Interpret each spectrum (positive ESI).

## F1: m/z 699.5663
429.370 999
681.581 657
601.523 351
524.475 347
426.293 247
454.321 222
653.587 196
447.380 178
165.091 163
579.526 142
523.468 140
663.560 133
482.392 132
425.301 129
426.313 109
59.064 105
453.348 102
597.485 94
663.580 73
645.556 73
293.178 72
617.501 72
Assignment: Ion formula C43H75N2O5+; adduct and structure open. This ion alone may not settle the call. It comes off at 7.4 min.

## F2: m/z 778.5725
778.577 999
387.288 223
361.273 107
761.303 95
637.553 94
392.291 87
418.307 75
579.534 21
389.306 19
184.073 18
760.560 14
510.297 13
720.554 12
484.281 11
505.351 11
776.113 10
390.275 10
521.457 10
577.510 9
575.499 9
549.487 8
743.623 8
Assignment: Peaks explained: 387.288 C25H39O3+, 361.273 C23H37O3+. Ion formula C45H81NO7P+; adduct and structure open. Likely class: Glycerophospholipids. It comes off at 7.3 min.

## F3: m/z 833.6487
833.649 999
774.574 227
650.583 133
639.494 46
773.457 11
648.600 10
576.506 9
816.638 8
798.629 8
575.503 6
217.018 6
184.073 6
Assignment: Lipid SM 42:3;O2 (C47H91N2O6P, [M+Na]+); chains and positions are not fixed. It comes off at 7.2 min.

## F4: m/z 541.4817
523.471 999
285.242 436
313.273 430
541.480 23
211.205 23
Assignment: Assigned ions: 523.471 C33H63O4+, 313.273 C19H37O3+, 285.242 C17H33O3+. Ion C33H65O5+, likely [M+H]+ of C33H64O5; structure open. Likely class: Glycerolipids. It comes off at 7.3 min.

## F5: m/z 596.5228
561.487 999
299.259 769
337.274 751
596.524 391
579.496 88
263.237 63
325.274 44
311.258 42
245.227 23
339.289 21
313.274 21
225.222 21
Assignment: Main product ions: 561.487 C36H65O4+, 299.259 C18H35O3+. Head-group and chain ions give diacylglycerol: DG 15:0_18:2, C36H66O5, [M+NH4]+. It comes off at 7.2 min.

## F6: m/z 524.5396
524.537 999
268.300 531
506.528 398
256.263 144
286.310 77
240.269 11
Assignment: Ion C34H70NO2+, likely [M+H]+ of C34H69NO2; structure open. It comes off at 7.4 min.
Structure candidates for C34H69NO2 [M+H]+, most likely first: N-[(2S,3R)-3-hydroxyoctadecan-2-yl]hexadecanamide, CCCCCCCCCCCCCCCC(=O)NC(C)C(O)CCCCCCCCCCCCCCC: 0.30; something else: 0.70

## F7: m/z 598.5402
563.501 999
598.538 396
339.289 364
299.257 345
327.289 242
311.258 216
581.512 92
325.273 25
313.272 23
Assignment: Fragment formulas: 563.501 C36H67O4+, 339.289 C21H39O3+, 299.257 C18H35O3+. [M+NH4]+ of DG 33:1, C36H68O5 (rule-based lipid annotation). It comes off at 7.6 min.

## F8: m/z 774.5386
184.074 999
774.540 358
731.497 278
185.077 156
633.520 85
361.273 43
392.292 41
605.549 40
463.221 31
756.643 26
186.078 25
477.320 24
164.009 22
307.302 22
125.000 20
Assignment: Ion formula C43H78NNaO7P+; adduct and structure open. Likely class: Glycerophospholipids. This ion alone may not settle the call. It comes off at 7.2 min.

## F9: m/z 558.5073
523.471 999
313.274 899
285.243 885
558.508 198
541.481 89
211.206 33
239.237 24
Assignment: Fragments: 541.481 C33H65O5+, 523.471 C33H63O4+, 313.274 C19H37O3+, 285.243 C17H33O3+. [M+NH4]+ of DG 14:0_16:0, C33H64O5 (rule-based lipid annotation). It comes off at 7.2 min.

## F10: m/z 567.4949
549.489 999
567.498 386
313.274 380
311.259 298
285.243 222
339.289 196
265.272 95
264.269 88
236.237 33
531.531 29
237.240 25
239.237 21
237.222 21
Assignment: Ion C35H67O5+, likely [M+H]+ of C35H66O5; structure open. Likely class: Glycerolipids. It comes off at 7.4 min.

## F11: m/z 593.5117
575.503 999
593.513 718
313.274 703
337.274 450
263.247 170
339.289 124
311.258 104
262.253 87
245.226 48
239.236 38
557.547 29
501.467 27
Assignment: Ion formula C37H69O5+; adduct and structure open. Likely class: Glycerolipids. It comes off at 7.5 min.

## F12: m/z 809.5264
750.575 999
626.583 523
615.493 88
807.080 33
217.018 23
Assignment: Not annotated. It comes off at 7.5 min.

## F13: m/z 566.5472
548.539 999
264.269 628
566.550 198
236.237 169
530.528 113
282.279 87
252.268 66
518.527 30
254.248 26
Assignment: Head-group and chain ions give ceramide: Cer 18:1;O2/18:0, C36H71NO3, [M+H]+. It comes off at 7.3 min.

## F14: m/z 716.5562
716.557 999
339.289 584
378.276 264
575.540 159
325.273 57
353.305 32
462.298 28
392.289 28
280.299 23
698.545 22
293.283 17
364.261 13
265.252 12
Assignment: Ion C40H79NO7P+, likely [M+H]+ of C40H78NO7P; structure open. Likely class: Glycerophospholipids. It comes off at 7.3 min.

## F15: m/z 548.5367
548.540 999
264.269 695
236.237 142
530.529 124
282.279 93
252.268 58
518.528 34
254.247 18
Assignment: Ion formula C36H70NO2+; adduct and structure open. It comes off at 7.3 min.

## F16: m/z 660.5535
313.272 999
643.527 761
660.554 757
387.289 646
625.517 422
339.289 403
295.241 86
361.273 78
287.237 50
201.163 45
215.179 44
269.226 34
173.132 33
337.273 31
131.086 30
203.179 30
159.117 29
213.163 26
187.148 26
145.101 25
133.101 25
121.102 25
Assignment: Lipid: DG 38:5 (C41H70O5, [M+NH4]+). It comes off at 7.5 min.

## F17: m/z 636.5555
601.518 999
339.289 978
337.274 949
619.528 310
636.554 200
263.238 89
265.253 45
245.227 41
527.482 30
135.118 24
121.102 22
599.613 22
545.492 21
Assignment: Fragments: 619.528 C39H71O5+, 601.518 C39H69O4+, 339.289 C21H39O3+, 337.274 C21H37O3+, 265.253 C18H33O+, 263.238 C18H31O+. Fragments are those of a diacylglycerol. Mass fits DG 18:1_18:2, C39H70O5, as [M+NH4]+. It comes off at 7.6 min.

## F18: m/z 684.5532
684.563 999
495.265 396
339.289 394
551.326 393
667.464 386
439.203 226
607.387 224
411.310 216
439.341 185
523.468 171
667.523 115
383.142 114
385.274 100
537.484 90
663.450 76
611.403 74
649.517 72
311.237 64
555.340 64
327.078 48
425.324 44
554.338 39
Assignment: diacylglycerol; DG 18:1_22:6; C43H70O5; [M+NH4]+. It comes off at 7.5 min.

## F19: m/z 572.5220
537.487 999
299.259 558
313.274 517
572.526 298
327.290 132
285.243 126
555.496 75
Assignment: Fragments are those of a diacylglycerol. Mass fits DG 15:0_16:0, C34H66O5, as [M+NH4]+. It comes off at 7.4 min.

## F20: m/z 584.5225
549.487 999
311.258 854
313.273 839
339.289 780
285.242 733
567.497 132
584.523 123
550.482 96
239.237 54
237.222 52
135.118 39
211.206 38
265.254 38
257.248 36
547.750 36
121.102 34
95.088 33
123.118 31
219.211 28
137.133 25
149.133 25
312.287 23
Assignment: Fragment formulas: 549.487 C35H65O4+, 339.289 C21H39O3+, 313.273 C19H37O3+, 311.258 C19H35O3+. diacylglycerol; DG 32:1; C35H66O5; [M+NH4]+. It comes off at 7.4 min.

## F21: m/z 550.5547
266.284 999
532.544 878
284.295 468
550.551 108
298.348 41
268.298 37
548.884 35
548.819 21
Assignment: Fragments: 532.544 C36H70NO+, 284.295 C18H38NO+, 266.284 C18H36N+. Ion formula C36H72NO2+; adduct and structure open. It comes off at 7.5 min.

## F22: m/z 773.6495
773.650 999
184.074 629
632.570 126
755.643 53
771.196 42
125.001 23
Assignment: Level 3: SM 39:1;O2 | C44H89N2O6P | [M+H]+. It comes off at 7.4 min.

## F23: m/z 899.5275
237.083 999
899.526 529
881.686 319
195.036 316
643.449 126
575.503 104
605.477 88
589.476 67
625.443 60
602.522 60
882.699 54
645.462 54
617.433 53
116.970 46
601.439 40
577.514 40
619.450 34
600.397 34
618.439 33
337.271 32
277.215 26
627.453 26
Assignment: No confident match or formula. It comes off at 7.5 min.

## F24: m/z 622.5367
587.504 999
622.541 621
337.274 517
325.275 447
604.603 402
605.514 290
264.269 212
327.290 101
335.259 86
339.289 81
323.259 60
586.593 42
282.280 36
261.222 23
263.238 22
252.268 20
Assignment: Ion formula C38H72NO5+; adduct and structure open. Likely class: Glycerolipids. It comes off at 7.4 min.

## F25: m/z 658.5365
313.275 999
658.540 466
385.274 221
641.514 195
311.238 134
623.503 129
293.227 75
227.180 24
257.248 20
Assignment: Assigned ions: 641.514 C41H69O5+, 385.274 C25H37O3+, 313.275 C19H37O3+. Level 3: DG 16:0_22:6 | C41H68O5 | [M+NH4]+. It comes off at 7.4 min.

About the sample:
Sample origin: Homo sapiens
Material: white subcutaneous adipose tissue
Method: QTOF positive mode
Study: Metabolomics Workbench ST000662 - GNPS - Lipidomics of hormone-sensitive lipase variants
Tags: Metabolomics Workbench, ST000662, MS analysis
